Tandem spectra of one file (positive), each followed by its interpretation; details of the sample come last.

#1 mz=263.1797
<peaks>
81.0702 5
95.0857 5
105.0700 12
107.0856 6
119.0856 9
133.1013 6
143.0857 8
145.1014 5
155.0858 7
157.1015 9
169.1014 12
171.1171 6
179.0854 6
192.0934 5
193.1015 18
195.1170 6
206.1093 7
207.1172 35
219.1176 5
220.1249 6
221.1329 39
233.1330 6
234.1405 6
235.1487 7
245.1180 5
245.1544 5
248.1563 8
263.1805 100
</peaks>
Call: Tentative composition C20H23+. It comes off at 571 s.
Assigned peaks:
- 81.0702: C6H9+ loss of C14H14
- 95.0857: C7H11+ loss of C13H12
- 105.0700: C8H9+ loss of C12H14
- 107.0856: C8H11+ loss of C12H12
- 119.0856: C9H11+ loss of C11H12
- 143.0857: C11H11+ loss of C9H12
- 155.0858: C12H11+ loss of C8H12
- 157.1015: C12H13+ loss of C8H10
- 169.1014: C13H13+ loss of C7H10
- 171.1171: C13H15+ loss of C7H8
- 179.0854: C14H11+ loss of C6H12
- 192.0934: C15H12+•
- 193.1015: C15H13+ loss of C5H10
- 195.1170: C15H15+ loss of C5H8
- 206.1093: C16H14+•
- 207.1172: C16H15+ loss of C4H8
- 219.1176: C17H15+ loss of C3H8
- 220.1249: C17H16+•
- 221.1329: C17H17+ loss of C3H6
- 233.1330: C18H17+ loss of C2H6
- 234.1405: C18H18+•
- 235.1487: C18H19+ loss of C2H4
- 248.1563: C19H20+•
- 263.1805: C20H23+ (precursor)

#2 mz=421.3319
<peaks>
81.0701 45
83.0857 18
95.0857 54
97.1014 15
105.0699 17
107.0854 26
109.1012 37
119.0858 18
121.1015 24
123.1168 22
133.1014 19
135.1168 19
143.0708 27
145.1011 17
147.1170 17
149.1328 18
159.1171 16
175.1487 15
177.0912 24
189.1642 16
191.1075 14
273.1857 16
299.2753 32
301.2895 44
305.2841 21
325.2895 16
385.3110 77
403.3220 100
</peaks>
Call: The ion is C26H45O4+. It comes off at 699 s.
Assigned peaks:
- 81.0701: C6H9+
- 83.0857: C6H11+
- 95.0857: C7H11+
- 97.1014: C7H13+
- 105.0699: C8H9+
- 107.0854: C8H11+
- 109.1012: C8H13+
- 119.0858: C9H11+
- 123.1168: C9H15+
- 135.1168: C10H15+
- 143.0708: C7H11O3+
- 147.1170: C11H15+
- 149.1328: C11H17+
- 159.1171: C12H15+
- 175.1487: C13H19+
- 177.0912: C11H13O2+
- 189.1642: C14H21+
- 191.1075: C12H15O2+
- 301.2895: C22H37+ loss of C4H8O4
- 305.2841: C21H37O+ loss of C5H8O3
- 325.2895: C24H37+ loss of C2H8O4
- 385.3110: C26H41O2+ loss of 2 H2O
- 403.3220: C26H43O3+ loss of H2O

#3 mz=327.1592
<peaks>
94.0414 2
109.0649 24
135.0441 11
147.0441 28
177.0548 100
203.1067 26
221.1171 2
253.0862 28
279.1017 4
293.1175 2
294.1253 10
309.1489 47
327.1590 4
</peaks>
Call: The ion is C20H23O4+. It comes off at 607 s.
Assigned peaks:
- 109.0649: C7H9O+
- 135.0441: C8H7O2+ loss of C12H16O2
- 147.0441: C9H7O2+ loss of C11H16O2
- 177.0548: C10H9O3+ loss of C10H14O
- 203.1067: C13H15O2+ loss of C7H8O2
- 253.0862: C16H13O3+ loss of C4H10O
- 294.1253: C19H18O3+•
- 309.1489: C20H21O3+ loss of H2O
- 327.1590: C20H23O4+ (precursor)

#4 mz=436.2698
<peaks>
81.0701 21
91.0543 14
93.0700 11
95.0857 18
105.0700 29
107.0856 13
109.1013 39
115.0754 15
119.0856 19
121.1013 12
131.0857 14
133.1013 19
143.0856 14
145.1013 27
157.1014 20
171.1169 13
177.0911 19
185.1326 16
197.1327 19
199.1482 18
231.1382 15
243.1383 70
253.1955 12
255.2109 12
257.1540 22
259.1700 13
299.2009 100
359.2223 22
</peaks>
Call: Likely formula C24H34O6 ([M+NH4]+, ion C24H38NO6+). It comes off at 622 s.
Assigned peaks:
- 81.0701: C6H9+
- 91.0543: C7H7+
- 93.0700: C7H9+
- 95.0857: C7H11+
- 105.0700: C8H9+
- 107.0856: C8H11+
- 109.1013: C8H13+
- 115.0754: C6H11O2+
- 119.0856: C9H11+
- 131.0857: C10H11+
- 143.0856: C11H11+
- 157.1014: C12H13+
- 171.1169: C13H15+
- 177.0911: C11H13O2+
- 185.1326: C14H17+
- 197.1327: C15H17+
- 199.1482: C15H19+
- 231.1382: C15H19O2+
- 243.1383: C16H19O2+ loss of C8H19NO4
- 253.1955: C19H25+ loss of C5H13NO6
- 255.2109: C19H27+ loss of C5H11NO6
- 257.1540: C17H21O2+ loss of C7H17NO4
- 259.1700: C17H23O2+ loss of C7H15NO4
- 299.2009: C20H27O2+ loss of C4H11NO4
- 359.2223: C22H31O4+ loss of C2H7NO2

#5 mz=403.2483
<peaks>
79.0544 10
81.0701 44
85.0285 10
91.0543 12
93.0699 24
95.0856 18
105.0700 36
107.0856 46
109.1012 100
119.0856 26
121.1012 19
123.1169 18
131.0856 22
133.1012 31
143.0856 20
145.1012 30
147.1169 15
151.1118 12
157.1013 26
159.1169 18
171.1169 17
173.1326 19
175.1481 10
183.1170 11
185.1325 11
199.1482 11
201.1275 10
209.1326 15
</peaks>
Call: Likely formula C24H34O5 ([M+H]+, ion C24H35O5+). It comes off at 619 s.
Assigned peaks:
- 79.0544: C6H7+
- 81.0701: C6H9+
- 85.0285: C4H5O2+
- 91.0543: C7H7+
- 93.0699: C7H9+
- 95.0856: C7H11+
- 105.0700: C8H9+
- 107.0856: C8H11+
- 109.1012: C8H13+
- 119.0856: C9H11+
- 123.1169: C9H15+
- 131.0856: C10H11+
- 143.0856: C11H11+
- 147.1169: C11H15+
- 151.1118: C10H15O+
- 157.1013: C12H13+
- 159.1169: C12H15+
- 171.1169: C13H15+
- 173.1326: C13H17+
- 175.1481: C13H19+
- 183.1170: C14H15+
- 185.1325: C14H17+
- 199.1482: C15H19+
- 201.1275: C14H17O+
- 209.1326: C16H17+ loss of C8H18O5

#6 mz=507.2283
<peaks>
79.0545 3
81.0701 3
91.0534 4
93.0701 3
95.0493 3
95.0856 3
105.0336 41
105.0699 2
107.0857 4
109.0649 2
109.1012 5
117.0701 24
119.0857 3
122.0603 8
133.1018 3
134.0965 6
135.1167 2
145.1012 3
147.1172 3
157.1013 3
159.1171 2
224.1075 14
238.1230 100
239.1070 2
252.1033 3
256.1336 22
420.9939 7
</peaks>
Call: Likely formula C32H30N2O4 ([M+H]+, ion C32H31N2O4+). Likely class: Carboxylic acids and derivatives. It comes off at 613 s.
Assigned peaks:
- 105.0336: C7H5O+
- 107.0857: C8H11+
- 109.1012: C8H13+
- 117.0701: C9H9+
- 122.0603: C7H8NO+
- 134.0965: C9H12N+
- 224.1075: C15H14NO+
- 238.1230: C16H16NO+
- 256.1336: C16H18NO2+
Possible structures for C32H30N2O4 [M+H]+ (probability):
- Asperphenamate, O=C(NC(COC(=O)C(Cc1ccccc1)NC(=O)c1ccccc1)Cc1ccccc1)c1ccccc1 0.16
- other 0.84

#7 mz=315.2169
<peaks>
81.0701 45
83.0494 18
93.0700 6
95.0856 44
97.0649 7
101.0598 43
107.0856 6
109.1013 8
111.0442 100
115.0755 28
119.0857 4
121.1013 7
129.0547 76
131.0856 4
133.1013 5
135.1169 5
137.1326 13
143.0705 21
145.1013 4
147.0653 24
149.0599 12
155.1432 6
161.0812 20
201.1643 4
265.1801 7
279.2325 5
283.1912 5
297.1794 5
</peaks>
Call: Likely formula C17H30O5 ([M+H]+, ion C17H31O5+). It comes off at 601 s.
Assigned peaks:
- 81.0701: C6H9+
- 83.0494: C5H7O+
- 93.0700: C7H9+
- 95.0856: C7H11+
- 97.0649: C6H9O+
- 101.0598: C5H9O2+
- 107.0856: C8H11+
- 109.1013: C8H13+
- 111.0442: C6H7O2+
- 115.0755: C6H11O2+
- 119.0857: C9H11+ loss of C8H20O5
- 129.0547: C6H9O3+ loss of C11H22O2
- 135.1169: C10H15+ loss of C7H16O5
- 137.1326: C10H17+ loss of C7H14O5
- 143.0705: C7H11O3+ loss of C10H20O2
- 147.0653: C6H11O4+ loss of C11H20O
- 149.0599: C9H9O2+ loss of C8H22O3
- 155.1432: C10H19O+ loss of C7H12O4
- 161.0812: C7H13O4+ loss of C10H18O
- 201.1643: C15H21+ loss of C2H10O5
- 265.1801: C16H25O3+ loss of CH6O2
- 283.1912: C16H27O4+ loss of CH4O

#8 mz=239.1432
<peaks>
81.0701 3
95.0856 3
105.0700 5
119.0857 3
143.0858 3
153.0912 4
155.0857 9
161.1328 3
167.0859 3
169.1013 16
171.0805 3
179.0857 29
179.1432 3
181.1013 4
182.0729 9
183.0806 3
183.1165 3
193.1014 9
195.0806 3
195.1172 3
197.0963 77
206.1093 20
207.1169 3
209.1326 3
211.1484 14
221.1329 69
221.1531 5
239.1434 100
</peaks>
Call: The ion is C17H19O+. It comes off at 571 s.
Assigned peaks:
- 95.0856: C7H11+ loss of C10H8O
- 105.0700: C8H9+ loss of C9H10O
- 155.0857: C12H11+ loss of C5H8O
- 169.1013: C13H13+ loss of C4H6O
- 179.0857: C14H11+ loss of C3H8O
- 181.1013: C14H13+ loss of C3H6O
- 182.0729: C13H10O+•
- 183.0806: C13H11O+ loss of C4H8
- 183.1165: C14H15+ loss of C3H4O
- 193.1014: C15H13+ loss of C2H6O
- 195.0806: C14H11O+ loss of C3H8
- 195.1172: C15H15+ loss of C2H4O
- 197.0963: C14H13O+ loss of C3H6
- 206.1093: C16H14+•
- 211.1484: C16H19+ loss of CO
- 221.1329: C17H17+ loss of H2O
- 239.1434: C17H19O+ (precursor)

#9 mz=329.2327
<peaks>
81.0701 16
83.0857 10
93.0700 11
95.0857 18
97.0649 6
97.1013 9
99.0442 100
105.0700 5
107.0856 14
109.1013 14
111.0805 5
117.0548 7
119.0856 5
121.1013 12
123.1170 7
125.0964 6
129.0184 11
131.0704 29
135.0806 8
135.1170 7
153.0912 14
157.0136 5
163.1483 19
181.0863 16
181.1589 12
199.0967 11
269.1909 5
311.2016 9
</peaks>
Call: The ion is C18H33O5+. It comes off at 615 s.
Assigned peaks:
- 81.0701: C6H9+
- 83.0857: C6H11+
- 93.0700: C7H9+
- 95.0857: C7H11+
- 97.0649: C6H9O+
- 97.1013: C7H13+
- 99.0442: C5H7O2+
- 105.0700: C8H9+
- 107.0856: C8H11+
- 109.1013: C8H13+
- 111.0805: C7H11O+
- 117.0548: C5H9O3+
- 119.0856: C9H11+
- 123.1170: C9H15+
- 125.0964: C8H13O+
- 129.0184: C5H5O4+
- 131.0704: C6H11O3+ loss of C12H22O2
- 135.0806: C9H11O+ loss of C9H22O4
- 135.1170: C10H15+ loss of C8H18O5
- 153.0912: C9H13O2+ loss of C9H20O3
- 163.1483: C12H19+ loss of C6H14O5
- 181.1589: C12H21O+ loss of C6H12O4
- 199.0967: C10H15O4+ loss of C8H18O

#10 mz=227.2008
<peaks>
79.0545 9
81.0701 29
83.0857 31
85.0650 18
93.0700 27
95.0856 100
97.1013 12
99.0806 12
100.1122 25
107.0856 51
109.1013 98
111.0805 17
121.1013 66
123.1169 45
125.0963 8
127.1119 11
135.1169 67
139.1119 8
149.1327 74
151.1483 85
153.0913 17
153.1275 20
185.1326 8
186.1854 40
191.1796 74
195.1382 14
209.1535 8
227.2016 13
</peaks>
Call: Likely formula C14H26O2 ([M+H]+, ion C14H27O2+). It comes off at 589 s.
Assigned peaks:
- 79.0545: C6H7+ loss of C8H20O2
- 81.0701: C6H9+ loss of C8H18O2
- 83.0857: C6H11+ loss of C8H16O2
- 85.0650: C5H9O+ loss of C9H18O
- 93.0700: C7H9+ loss of C7H18O2
- 95.0856: C7H11+ loss of C7H16O2
- 97.1013: C7H13+ loss of C7H14O2
- 99.0806: C6H11O+ loss of C8H16O
- 107.0856: C8H11+ loss of C6H16O2
- 109.1013: C8H13+ loss of C6H14O2
- 111.0805: C7H11O+ loss of C7H16O
- 123.1169: C9H15+ loss of C5H12O2
- 125.0963: C8H13O+ loss of C6H14O
- 127.1119: C8H15O+ loss of C6H12O
- 139.1119: C9H15O+ loss of C5H12O
- 149.1327: C11H17+ loss of C3H10O2
- 151.1483: C11H19+ loss of C3H8O2
- 153.1275: C10H17O+ loss of C4H10O
- 191.1796: C14H23+ loss of 2 H2O
- 227.2016: C14H27O2+ (precursor)

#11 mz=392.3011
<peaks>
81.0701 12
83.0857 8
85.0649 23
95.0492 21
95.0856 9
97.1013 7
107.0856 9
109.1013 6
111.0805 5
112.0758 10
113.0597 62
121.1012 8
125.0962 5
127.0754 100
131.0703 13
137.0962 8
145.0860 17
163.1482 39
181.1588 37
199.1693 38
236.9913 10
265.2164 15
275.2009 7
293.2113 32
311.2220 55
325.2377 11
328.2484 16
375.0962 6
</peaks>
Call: Likely formula C20H38O6 ([M+NH4]+, ion C20H42NO6+). It comes off at 623 s.
Assigned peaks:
- 81.0701: C6H9+
- 83.0857: C6H11+
- 85.0649: C5H9O+
- 95.0492: C6H7O+
- 95.0856: C7H11+
- 97.1013: C7H13+
- 107.0856: C8H11+
- 109.1013: C8H13+
- 111.0805: C7H11O+
- 113.0597: C6H9O2+
- 125.0962: C8H13O+
- 127.0754: C7H11O2+
- 131.0703: C6H11O3+
- 137.0962: C9H13O+
- 163.1482: C12H19+
- 181.1588: C12H21O+
- 199.1693: C12H23O2+ loss of C8H19NO4
- 265.2164: C17H29O2+ loss of C3H13NO4
- 275.2009: C18H27O2+ loss of C2H15NO4
- 293.2113: C18H29O3+ loss of C2H13NO3
- 311.2220: C18H31O4+ loss of C2H11NO2
- 325.2377: C19H33O4+ loss of CH9NO2
- 328.2484: C18H34NO4+ loss of C2H8O2

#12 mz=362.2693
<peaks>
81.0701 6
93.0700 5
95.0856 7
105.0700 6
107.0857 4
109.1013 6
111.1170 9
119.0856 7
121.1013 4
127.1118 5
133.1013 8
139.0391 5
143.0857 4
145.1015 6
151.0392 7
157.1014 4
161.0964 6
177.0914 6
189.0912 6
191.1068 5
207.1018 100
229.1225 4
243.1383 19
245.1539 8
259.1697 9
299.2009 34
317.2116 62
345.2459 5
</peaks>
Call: The ion is C22H36NO3+. It comes off at 633 s.
Assigned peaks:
- 81.0701: C6H9+
- 93.0700: C7H9+
- 95.0856: C7H11+
- 105.0700: C8H9+
- 107.0857: C8H11+
- 109.1013: C8H13+
- 111.1170: C8H15+
- 119.0856: C9H11+
- 127.1118: C8H15O+
- 139.0391: C7H7O3+
- 143.0857: C11H11+
- 151.0392: C8H7O3+
- 157.1014: C12H13+
- 161.0964: C11H13O+
- 177.0914: C11H13O2+ loss of C11H23NO
- 189.0912: C12H13O2+ loss of C10H23NO
- 191.1068: C12H15O2+ loss of C10H21NO
- 207.1018: C12H15O3+ loss of C10H21N
- 245.1539: C16H21O2+ loss of C6H15NO
- 259.1697: C17H23O2+ loss of C5H13NO
- 299.2009: C20H27O2+ loss of C2H9NO
- 317.2116: C20H29O3+ loss of C2H7N

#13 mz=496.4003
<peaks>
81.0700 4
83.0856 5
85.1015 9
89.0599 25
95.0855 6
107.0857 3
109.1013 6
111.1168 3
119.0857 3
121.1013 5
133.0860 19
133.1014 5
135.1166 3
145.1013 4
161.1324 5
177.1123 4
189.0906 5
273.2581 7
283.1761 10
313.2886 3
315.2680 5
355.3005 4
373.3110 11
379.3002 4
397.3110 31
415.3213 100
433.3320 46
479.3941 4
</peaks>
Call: Likely formula C29H50O5 ([M+NH4]+, ion C29H54NO5+). It comes off at 669 s.
Assigned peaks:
- 83.0856: C6H11+
- 85.1015: C6H13+
- 95.0855: C7H11+
- 109.1013: C8H13+
- 161.1324: C12H17+
- 189.0906: C12H13O2+
- 273.2581: C20H33+
- 379.3002: C27H39O+ loss of C2H15NO4
- 397.3110: C27H41O2+ loss of C2H13NO3
- 415.3213: C27H43O3+ loss of C2H11NO2
- 433.3320: C27H45O4+ loss of C2H9NO

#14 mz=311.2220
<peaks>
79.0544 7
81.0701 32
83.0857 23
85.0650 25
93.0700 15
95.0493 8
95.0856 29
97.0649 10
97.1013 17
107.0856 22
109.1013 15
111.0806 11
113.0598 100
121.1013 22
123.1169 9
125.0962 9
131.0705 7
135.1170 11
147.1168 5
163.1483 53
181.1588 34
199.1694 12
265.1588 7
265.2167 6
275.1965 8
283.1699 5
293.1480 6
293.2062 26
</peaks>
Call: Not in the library, but it fragments like FA 18:2;O offset by +13.9793 = +O -H2. Likely C18H30O4, observed as [M+H]+. Treat the relationship as a lead only. Co-elutes with scan 11, which gives this ion as a fragment: possibly formed in the source. It comes off at 623 s.
Assigned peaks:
- 79.0544: C6H7+
- 81.0701: C6H9+
- 83.0857: C6H11+
- 85.0650: C5H9O+
- 93.0700: C7H9+
- 95.0493: C6H7O+
- 95.0856: C7H11+
- 97.0649: C6H9O+
- 97.1013: C7H13+
- 107.0856: C8H11+
- 109.1013: C8H13+
- 111.0806: C7H11O+
- 113.0598: C6H9O2+ loss of C12H22O2
- 123.1169: C9H15+ loss of C9H16O4
- 125.0962: C8H13O+ loss of C10H18O3
- 135.1170: C10H15+ loss of C8H16O4
- 147.1168: C11H15+ loss of C7H16O4
- 163.1483: C12H19+ loss of C6H12O4
- 181.1588: C12H21O+ loss of C6H10O3

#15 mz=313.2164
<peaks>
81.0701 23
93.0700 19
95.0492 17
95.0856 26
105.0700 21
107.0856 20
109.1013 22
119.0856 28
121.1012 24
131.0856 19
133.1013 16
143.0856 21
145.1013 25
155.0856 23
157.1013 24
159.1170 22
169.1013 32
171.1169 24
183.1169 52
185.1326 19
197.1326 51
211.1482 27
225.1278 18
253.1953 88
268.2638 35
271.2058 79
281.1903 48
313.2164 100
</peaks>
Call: The ion is C21H29O2+. It comes off at 570 s.
Assigned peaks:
- 81.0701: C6H9+
- 93.0700: C7H9+
- 95.0492: C6H7O+
- 95.0856: C7H11+
- 105.0700: C8H9+
- 107.0856: C8H11+
- 109.1013: C8H13+
- 119.0856: C9H11+ loss of C12H18O2
- 131.0856: C10H11+ loss of C11H18O2
- 143.0856: C11H11+ loss of C10H18O2
- 155.0856: C12H11+ loss of C9H18O2
- 157.1013: C12H13+ loss of C9H16O2
- 159.1170: C12H15+ loss of C9H14O2
- 169.1013: C13H13+ loss of C8H16O2
- 171.1169: C13H15+ loss of C8H14O2
- 183.1169: C14H15+ loss of C7H14O2
- 185.1326: C14H17+ loss of C7H12O2
- 197.1326: C15H17+ loss of C6H12O2
- 211.1482: C16H19+ loss of C5H10O2
- 225.1278: C16H17O+ loss of C5H12O
- 253.1953: C19H25+ loss of C2H4O2
- 271.2058: C19H27O+ loss of C2H2O
- 281.1903: C20H25O+ loss of CH4O
- 313.2164: C21H29O2+ (precursor)

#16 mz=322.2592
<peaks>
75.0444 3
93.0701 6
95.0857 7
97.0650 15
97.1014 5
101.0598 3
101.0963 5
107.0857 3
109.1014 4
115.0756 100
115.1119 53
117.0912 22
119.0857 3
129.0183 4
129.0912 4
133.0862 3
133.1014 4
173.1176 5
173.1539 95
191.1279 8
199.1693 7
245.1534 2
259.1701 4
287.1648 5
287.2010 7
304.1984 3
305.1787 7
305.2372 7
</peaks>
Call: Likely formula C16H32O5 ([M+NH4]+, ion C16H36NO5+). It comes off at 576 s.
Assigned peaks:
- 93.0701: C7H9+
- 95.0857: C7H11+
- 97.0650: C6H9O+
- 97.1014: C7H13+
- 101.0963: C6H13O+
- 115.0756: C6H11O2+
- 115.1119: C7H15O+
- 117.0912: C6H13O2+
- 173.1176: C9H17O3+ loss of C7H19NO2
- 173.1539: C10H21O2+ loss of C6H15NO3
- 191.1279: C9H19O4+ loss of C7H17NO

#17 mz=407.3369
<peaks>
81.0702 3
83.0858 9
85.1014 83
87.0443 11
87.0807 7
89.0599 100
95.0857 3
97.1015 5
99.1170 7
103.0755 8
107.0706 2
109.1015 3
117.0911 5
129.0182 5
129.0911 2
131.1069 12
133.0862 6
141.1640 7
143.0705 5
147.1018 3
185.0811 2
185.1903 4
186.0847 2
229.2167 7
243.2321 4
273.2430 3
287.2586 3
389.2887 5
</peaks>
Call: Likely formula C22H46O6 ([M+H]+, ion C22H47O6+). Likely class: Organooxygen compounds. It comes off at 653 s.
Assigned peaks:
- 83.0858: C6H11+
- 85.1014: C6H13+
- 87.0443: C4H7O2+
- 87.0807: C5H11O+
- 97.1015: C7H13+
- 99.1170: C7H15+
- 103.0755: C5H11O2+
- 117.0911: C6H13O2+
- 131.1069: C7H15O2+
- 141.1640: C10H21+
- 143.0705: C7H11O3+
- 185.1903: C12H25O+
- 229.2167: C14H29O2+ loss of C8H18O4

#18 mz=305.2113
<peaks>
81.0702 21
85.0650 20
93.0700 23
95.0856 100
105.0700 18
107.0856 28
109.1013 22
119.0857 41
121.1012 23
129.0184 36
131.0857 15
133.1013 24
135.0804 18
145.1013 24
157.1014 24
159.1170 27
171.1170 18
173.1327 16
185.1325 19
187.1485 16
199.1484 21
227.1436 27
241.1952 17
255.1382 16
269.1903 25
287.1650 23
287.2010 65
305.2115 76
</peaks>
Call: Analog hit: parthenolide | C=C1C(=O)OC2C1CCC(C)=CCCC1(C)OC21 | [M+H]+ | delta +56.0626 | +C4H8. Likely C19H28O3, observed as [M+H]+. The formula is firmer than the structure. It comes off at 573 s.
Assigned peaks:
- 81.0702: C6H9+
- 93.0700: C7H9+
- 95.0856: C7H11+
- 105.0700: C8H9+
- 107.0856: C8H11+ loss of C11H18O3
- 109.1013: C8H13+ loss of C11H16O3
- 119.0857: C9H11+ loss of C10H18O3
- 131.0857: C10H11+ loss of C9H18O3
- 157.1014: C12H13+ loss of C7H16O3
- 159.1170: C12H15+ loss of C7H14O3
- 171.1170: C13H15+ loss of C6H14O3
- 173.1327: C13H17+ loss of C6H12O3
- 185.1325: C14H17+ loss of C5H12O3
- 187.1485: C14H19+ loss of C5H10O3
- 199.1484: C15H19+ loss of C4H10O3
- 227.1436: C16H19O+ loss of C3H10O2
- 241.1952: C18H25+ loss of CH2O2 + H2O
- 269.1903: C19H25O+ loss of 2 H2O
- 287.2010: C19H27O2+ loss of H2O
- 305.2115: C19H29O3+ (precursor)

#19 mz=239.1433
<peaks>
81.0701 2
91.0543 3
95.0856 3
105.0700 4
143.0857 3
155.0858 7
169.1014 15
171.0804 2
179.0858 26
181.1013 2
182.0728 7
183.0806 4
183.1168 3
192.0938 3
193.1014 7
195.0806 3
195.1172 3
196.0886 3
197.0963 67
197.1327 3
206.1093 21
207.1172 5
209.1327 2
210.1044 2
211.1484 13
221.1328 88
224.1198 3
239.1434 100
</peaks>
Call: The ion is C17H19O+. It comes off at 634 s.
Assigned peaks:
- 105.0700: C8H9+ loss of C9H10O
- 155.0858: C12H11+ loss of C5H8O
- 169.1014: C13H13+ loss of C4H6O
- 179.0858: C14H11+ loss of C3H8O
- 183.0806: C13H11O+ loss of C4H8
- 193.1014: C15H13+ loss of C2H6O
- 197.0963: C14H13O+ loss of C3H6
- 206.1093: C16H14+•
- 207.1172: C16H15+ loss of CH4O
- 211.1484: C16H19+ loss of CO
- 221.1328: C17H17+ loss of H2O
- 239.1434: C17H19O+ (precursor)

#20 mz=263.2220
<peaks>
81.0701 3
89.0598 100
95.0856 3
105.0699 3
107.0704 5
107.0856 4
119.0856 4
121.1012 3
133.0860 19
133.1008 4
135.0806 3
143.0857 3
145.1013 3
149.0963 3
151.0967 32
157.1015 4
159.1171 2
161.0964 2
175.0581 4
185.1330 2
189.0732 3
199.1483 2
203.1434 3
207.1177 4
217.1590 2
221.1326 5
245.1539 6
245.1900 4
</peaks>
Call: Likely formula C14H30O4 ([M+H]+, ion C14H31O4+). Likely class: Organooxygen compounds. It comes off at 579 s.
Assigned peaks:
- 107.0704: C4H11O3+ loss of C10H20O
- 119.0856: C9H11+ loss of C5H20O4
- 151.0967: C6H15O4+ loss of C8H16
Possible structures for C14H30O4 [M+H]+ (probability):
- 2-[2-(2-octoxyethoxy)ethoxy]ethanol, CCCCCCCCOCCOCCOCCO 0.14
- other 0.86

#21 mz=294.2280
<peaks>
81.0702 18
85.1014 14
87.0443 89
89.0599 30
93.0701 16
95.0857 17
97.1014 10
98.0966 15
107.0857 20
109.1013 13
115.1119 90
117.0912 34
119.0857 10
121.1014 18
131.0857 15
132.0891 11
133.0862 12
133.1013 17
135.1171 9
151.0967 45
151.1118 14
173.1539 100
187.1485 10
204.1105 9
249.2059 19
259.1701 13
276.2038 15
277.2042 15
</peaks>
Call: The ion is C14H32NO5+. It comes off at 595 s.
Assigned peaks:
- 81.0702: C6H9+
- 85.1014: C6H13+
- 87.0443: C4H7O2+
- 89.0599: C4H9O2+
- 93.0701: C7H9+
- 95.0857: C7H11+ loss of C7H21NO5
- 97.1014: C7H13+ loss of C7H19NO5
- 107.0857: C8H11+ loss of C6H21NO5
- 109.1013: C8H13+ loss of C6H19NO5
- 115.1119: C7H15O+ loss of C7H17NO4
- 117.0912: C6H13O2+ loss of C8H19NO3
- 119.0857: C9H11+ loss of C5H21NO5
- 131.0857: C10H11+ loss of C4H21NO5
- 135.1171: C10H15+ loss of C4H17NO5
- 151.0967: C6H15O4+ loss of C8H17NO
- 151.1118: C10H15O+ loss of C4H17NO4
- 173.1539: C10H21O2+ loss of C4H11NO3
- 249.2059: C13H29O4+ loss of CH3NO

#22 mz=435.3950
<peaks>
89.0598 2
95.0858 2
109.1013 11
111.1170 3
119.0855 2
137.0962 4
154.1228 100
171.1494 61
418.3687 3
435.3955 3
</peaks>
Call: The ion is C27H51N2O2+. It comes off at 680 s.
Assigned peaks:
- 109.1013: C8H13+
- 154.1228: C9H16NO+
- 171.1494: C9H19N2O+
- 435.3955: C27H51N2O2+ (precursor)

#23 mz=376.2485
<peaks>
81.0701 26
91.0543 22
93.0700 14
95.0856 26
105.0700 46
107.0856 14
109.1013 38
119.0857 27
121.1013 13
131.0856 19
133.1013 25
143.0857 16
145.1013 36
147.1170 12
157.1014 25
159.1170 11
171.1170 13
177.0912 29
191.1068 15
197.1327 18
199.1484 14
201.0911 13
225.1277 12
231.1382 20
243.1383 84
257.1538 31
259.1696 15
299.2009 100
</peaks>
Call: Likely formula C22H30O4 ([M+NH4]+, ion C22H34NO4+). It comes off at 635 s.
Assigned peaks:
- 81.0701: C6H9+
- 91.0543: C7H7+
- 93.0700: C7H9+
- 95.0856: C7H11+
- 105.0700: C8H9+
- 107.0856: C8H11+
- 109.1013: C8H13+
- 119.0857: C9H11+
- 131.0856: C10H11+
- 143.0857: C11H11+
- 147.1170: C11H15+
- 157.1014: C12H13+
- 159.1170: C12H15+
- 171.1170: C13H15+
- 177.0912: C11H13O2+ loss of C11H21NO2
- 191.1068: C12H15O2+ loss of C10H19NO2
- 197.1327: C15H17+ loss of C7H17NO4
- 199.1484: C15H19+ loss of C7H15NO4
- 201.0911: C13H13O2+ loss of C9H21NO2
- 231.1382: C15H19O2+ loss of C7H15NO2
- 243.1383: C16H19O2+ loss of C6H15NO2
- 257.1538: C17H21O2+ loss of C5H13NO2
- 259.1696: C17H23O2+ loss of C5H11NO2
- 299.2009: C20H27O2+ loss of C2H7NO2

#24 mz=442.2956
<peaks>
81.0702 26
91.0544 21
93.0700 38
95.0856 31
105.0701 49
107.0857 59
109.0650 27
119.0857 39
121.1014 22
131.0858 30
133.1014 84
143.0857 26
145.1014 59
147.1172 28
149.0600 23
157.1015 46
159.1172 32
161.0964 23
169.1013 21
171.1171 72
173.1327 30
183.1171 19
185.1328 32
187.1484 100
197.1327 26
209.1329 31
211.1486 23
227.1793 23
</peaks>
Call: The ion is C27H40NO4+. It comes off at 567 s.
Assigned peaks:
- 81.0702: C6H9+
- 91.0544: C7H7+
- 93.0700: C7H9+
- 95.0856: C7H11+
- 105.0701: C8H9+
- 107.0857: C8H11+
- 109.0650: C7H9O+
- 119.0857: C9H11+
- 131.0858: C10H11+
- 143.0857: C11H11+
- 147.1172: C11H15+
- 149.0600: C9H9O2+
- 157.1015: C12H13+
- 159.1172: C12H15+
- 161.0964: C11H13O+
- 169.1013: C13H13+
- 171.1171: C13H15+
- 173.1327: C13H17+
- 183.1171: C14H15+
- 185.1328: C14H17+
- 187.1484: C14H19+
- 197.1327: C15H17+
- 209.1329: C16H17+
- 211.1486: C16H19+
- 227.1793: C17H23+

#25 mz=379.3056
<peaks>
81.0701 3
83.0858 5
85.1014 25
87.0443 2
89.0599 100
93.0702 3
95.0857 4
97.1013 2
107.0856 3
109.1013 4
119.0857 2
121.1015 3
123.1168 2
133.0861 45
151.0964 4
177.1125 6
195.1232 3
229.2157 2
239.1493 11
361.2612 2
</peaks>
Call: The ion is C20H43O6+. Likely class: Organooxygen compounds. It comes off at 627 s.
Assigned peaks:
- 83.0858: C6H11+
- 85.1014: C6H13+
- 89.0599: C4H9O2+
- 95.0857: C7H11+
- 177.1125: C8H17O4+
- 239.1493: C10H23O6+ loss of C10H20

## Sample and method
Source given for the study: environmental samples
Instrument: Q Exactive
Preparation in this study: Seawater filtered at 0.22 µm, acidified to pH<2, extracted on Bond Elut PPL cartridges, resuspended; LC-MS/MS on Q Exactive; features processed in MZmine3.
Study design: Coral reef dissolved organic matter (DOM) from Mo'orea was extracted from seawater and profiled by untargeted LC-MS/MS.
Method: Q Exactive LC-MS/MS, PPL extract
Setting: coral reef, Mo'orea
Material: seawater DOM (PPL extract)
Title: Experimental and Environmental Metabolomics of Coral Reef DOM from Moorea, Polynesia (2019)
